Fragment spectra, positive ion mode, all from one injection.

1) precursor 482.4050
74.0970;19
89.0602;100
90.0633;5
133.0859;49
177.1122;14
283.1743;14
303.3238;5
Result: Ion C25H56NO7+, likely [M+NH4]+ of C25H52O7; structure open. Likely class: Organooxygen compounds. RT = 13.5 min.
Chance of each structure for C25H52O7 [M+NH4]+: CCCCCCCCCCCCCOCCOCCOCCOCCOCCOCCO: 21%; CCCCCCCCCCCC(C)OCCOCCOCCOCCOCCOCCO (in silico): 12%; CC(C)CCCCCCCCCCOCCOCCOCCOCCOCCOCCO: 3%; none of these: 64%

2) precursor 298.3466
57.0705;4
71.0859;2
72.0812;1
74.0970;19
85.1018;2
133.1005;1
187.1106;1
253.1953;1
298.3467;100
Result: The ion is C20H44N+. Likely class: Organonitrogen compounds. RT = 13.5 min.
Fragment ions: 57.0705: C4H9+; 71.0859: C5H11+; 72.0812: C4H10N+; 74.0970: C4H12N+; 85.1018: C6H13+; 298.3467: C20H44N+ precursor

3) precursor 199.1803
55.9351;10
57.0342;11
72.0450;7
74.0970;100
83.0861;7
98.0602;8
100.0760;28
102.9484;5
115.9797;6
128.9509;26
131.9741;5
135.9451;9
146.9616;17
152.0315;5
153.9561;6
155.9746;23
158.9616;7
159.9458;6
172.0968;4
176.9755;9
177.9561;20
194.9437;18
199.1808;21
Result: Ion C11H23N2O+, likely [M+H]+ of C11H22N2O; structure open. Likely class: Organic carbonic acids and derivatives. RT = 14.0 min.
Chance of each structure for C11H22N2O [M+H]+: 3-cyclohexyl-1,1-diethylurea, CCN(CC)C(=O)NC1CCCCC1: 45%; none of these: 55%
Fragment ions: 57.0342: C3H5O+; 72.0450: C3H6NO+; 74.0970: C4H12N+; 83.0861: C6H11+; 98.0602: C5H8NO+; 100.0760: C5H10NO+ (loss of C6H13N); 199.1808: C11H23N2O+ precursor

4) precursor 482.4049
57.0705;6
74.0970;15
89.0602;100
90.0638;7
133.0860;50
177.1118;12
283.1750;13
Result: Ion C25H56NO7+, likely [M+NH4]+ of C25H52O7; structure open. Likely class: Organooxygen compounds. RT = 13.4 min.
Chance of each structure for C25H52O7 [M+NH4]+: CCCCCCCCCCCCCOCCOCCOCCOCCOCCOCCO: 21%; CCCCCCCCCCCC(C)OCCOCCOCCOCCOCCOCCO (in silico): 12%; CC(C)CCCCCCCCCCOCCOCCOCCOCCOCCOCCO: 3%; none of these: 64%
Fragment ions: 57.0705: C4H9+; 283.1750: C12H27O7+

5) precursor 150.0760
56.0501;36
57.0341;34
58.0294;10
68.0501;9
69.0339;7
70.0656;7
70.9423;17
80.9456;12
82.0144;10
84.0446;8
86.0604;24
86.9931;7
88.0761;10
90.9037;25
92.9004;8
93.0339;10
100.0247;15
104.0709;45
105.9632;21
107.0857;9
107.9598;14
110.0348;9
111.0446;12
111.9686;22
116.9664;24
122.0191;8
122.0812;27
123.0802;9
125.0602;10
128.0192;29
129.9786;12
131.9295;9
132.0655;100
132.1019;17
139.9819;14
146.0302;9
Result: Ion C5H12NO4+, likely [M+H]+ of C5H11NO4; structure open. RT = 14.0 min.
Fragment ions: 56.0501: C3H6N+ (loss of C2H6O4); 57.0341: C3H5O+ (loss of C2H7NO3); 58.0294: C2H4NO+ (loss of C3H8O3); 68.0501: C4H6N+ (loss of CH6O4); 69.0339: C4H5O+ (loss of CH7NO3); 70.0656: C4H8N+ (loss of CH4O4); 84.0446: C4H6NO+ (loss of CH6O3); 86.0604: C4H8NO+ (loss of CH2O2 + H2O); 88.0761: C4H10NO+ (loss of CH2O3); 104.0709: C4H10NO2+ (loss of CH2O2); 122.0812: C4H12NO3+ (loss of CO); 132.0655: C5H10NO3+ (loss of H2O)

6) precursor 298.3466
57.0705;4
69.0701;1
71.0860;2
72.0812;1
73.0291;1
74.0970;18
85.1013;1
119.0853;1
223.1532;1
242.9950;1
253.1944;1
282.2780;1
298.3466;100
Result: The ion is C20H44N+. Likely class: Organonitrogen compounds. RT = 13.4 min.
Fragment ions: 57.0705: C4H9+; 69.0701: C5H9+; 71.0860: C5H11+; 72.0812: C4H10N+; 74.0970: C4H12N+; 85.1013: C6H13+; 298.3466: C20H44N+ precursor

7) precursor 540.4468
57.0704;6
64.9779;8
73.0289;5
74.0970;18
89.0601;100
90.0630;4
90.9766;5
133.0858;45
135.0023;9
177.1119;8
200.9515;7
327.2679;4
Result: Ion C28H62NO8+, likely [M+NH4]+ of C28H58O8; structure open. Likely class: Organooxygen compounds. RT = 13.4 min.
Chance of each structure for C28H58O8 [M+NH4]+: CCCCCCCCCCCCCCOCCOCCOCCOCCOCCOCCOCCO: 38%; CCCCCCCCCCCCC(C)OCCOCCOCCOCCOCCOCCOCCO (in silico): 8%; none of these: 54%
Fragment ions: 57.0704: C4H9+; 73.0289: C3H5O2+

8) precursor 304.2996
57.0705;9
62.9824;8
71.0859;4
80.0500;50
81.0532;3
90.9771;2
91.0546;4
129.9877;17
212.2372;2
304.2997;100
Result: Cetylpyridinium, CCCCCCCCCCCCCCCC[n+]1ccccc1 or a close isomer (C21H38N, [M]+). Likely class: Pyridines and derivatives. RT = 13.5 min.
Chance of each structure for C21H38N [M]+: Cetylpyridinium, CCCCCCCCCCCCCCCC[n+]1ccccc1: 93%; none of these: 7%
Fragment ions: 57.0705: C4H9+; 71.0859: C5H11+; 80.0500: C5H6N+; 91.0546: C7H7+; 212.2372: C14H30N+ (loss of C7H8); 304.2997: C21H38N+ precursor

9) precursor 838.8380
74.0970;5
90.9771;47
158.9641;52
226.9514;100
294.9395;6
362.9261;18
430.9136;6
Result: No annotation. RT = 13.5 min

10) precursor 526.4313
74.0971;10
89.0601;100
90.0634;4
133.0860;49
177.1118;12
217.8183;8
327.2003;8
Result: Ion C27H60NO8+, likely [M+NH4]+ of C27H56O8; structure open. Likely class: Organooxygen compounds. RT = 13.4 min.
Chance of each structure for C27H56O8 [M+NH4]+: CCCCCCCCCCCCCOCCOCCOCCOCCOCCOCCOCCO: 19%; CCCCCCCCCCCC(C)OCCOCCOCCOCCOCCOCCOCCO (in silico): 10%; none of these: 71%

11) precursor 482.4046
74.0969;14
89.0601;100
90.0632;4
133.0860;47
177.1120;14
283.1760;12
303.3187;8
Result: Ion C25H56NO7+, likely [M+NH4]+ of C25H52O7; structure open. Likely class: Organooxygen compounds. RT = 13.3 min.
Chance of each structure for C25H52O7 [M+NH4]+: CCCCCCCCCCCCCOCCOCCOCCOCCOCCOCCO: 21%; CCCCCCCCCCCC(C)OCCOCCOCCOCCOCCOCCO (in silico): 12%; CC(C)CCCCCCCCCCOCCOCCOCCOCCOCCOCCO: 3%; none of these: 64%
Fragment ions: 283.1760: C12H27O7+

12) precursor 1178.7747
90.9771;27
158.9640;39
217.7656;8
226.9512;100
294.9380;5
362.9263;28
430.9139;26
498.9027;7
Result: Not annotated. RT = 13.3 min

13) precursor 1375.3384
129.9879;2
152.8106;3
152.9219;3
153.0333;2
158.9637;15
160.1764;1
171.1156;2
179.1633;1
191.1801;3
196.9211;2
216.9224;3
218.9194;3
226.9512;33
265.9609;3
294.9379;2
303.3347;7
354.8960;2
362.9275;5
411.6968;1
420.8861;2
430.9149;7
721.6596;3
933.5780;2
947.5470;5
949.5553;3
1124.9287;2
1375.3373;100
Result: Unassigned. RT = 13.6 min

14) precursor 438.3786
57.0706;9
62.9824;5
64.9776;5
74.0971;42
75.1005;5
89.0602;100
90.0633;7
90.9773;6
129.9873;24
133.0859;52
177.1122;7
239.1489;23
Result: The ion is C23H52NO6+. Likely class: Organooxygen compounds. RT = 13.4 min.
Fragment ions: 57.0706: C4H9+; 239.1489: C10H23O6+

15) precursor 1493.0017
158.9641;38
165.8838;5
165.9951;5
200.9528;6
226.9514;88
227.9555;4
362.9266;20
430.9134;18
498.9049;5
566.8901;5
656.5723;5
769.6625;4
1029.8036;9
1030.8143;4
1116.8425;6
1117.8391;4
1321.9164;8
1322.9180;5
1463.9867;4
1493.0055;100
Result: No annotation. RT = 13.6 min

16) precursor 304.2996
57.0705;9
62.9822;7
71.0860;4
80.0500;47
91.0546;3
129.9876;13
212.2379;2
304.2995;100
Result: Cetylpyridinium, CCCCCCCCCCCCCCCC[n+]1ccccc1 or a close isomer (C21H38N, [M]+). Likely class: Pyridines and derivatives. RT = 13.4 min.
Chance of each structure for C21H38N [M]+: Cetylpyridinium, CCCCCCCCCCCCCCCC[n+]1ccccc1: 93%; none of these: 7%
Fragment ions: 57.0705: C4H9+; 71.0860: C5H11+; 80.0500: C5H6N+; 91.0546: C7H7+; 212.2379: C14H30N+ (loss of C7H8); 304.2995: C21H38N+ precursor

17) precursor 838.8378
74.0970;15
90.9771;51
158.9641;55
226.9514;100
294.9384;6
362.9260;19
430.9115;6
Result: Unknown. RT = 13.4 min

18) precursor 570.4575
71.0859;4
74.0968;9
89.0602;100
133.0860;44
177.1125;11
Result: Ion C29H64NO9+, likely [M+NH4]+ of C29H60O9; structure open. Likely class: Organooxygen compounds. RT = 13.5 min.
Chance of each structure for C29H60O9 [M+NH4]+: CCCCCCCCCCCC(C)OCCOCCOCCOCCOCCOCCOCCOCCO: 26%; CCCCCCCCCCCCCOCCOCCOCCOCCOCCOCCOCCOCCO: 14%; CCCCCCCCCCC(CC)OCCOCCOCCOCCOCCOCCOCCOCCO (in silico): 4%; CCCCCCC(CCCCCC)OCCOCCOCCOCCOCCOCCOCCOCCO (in silico): 3%; none of these: 53%
Fragment ions: 71.0859: C5H11+; 89.0602: C4H9O2+; 133.0860: C6H13O3+; 177.1125: C8H17O4+

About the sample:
Mass spectrometer: Q Exactive HF
Run type: blank
Dataset: Tuebingen Forest Soil Meta-Metabolome
Keywords: Soil, Meta-Metabolome
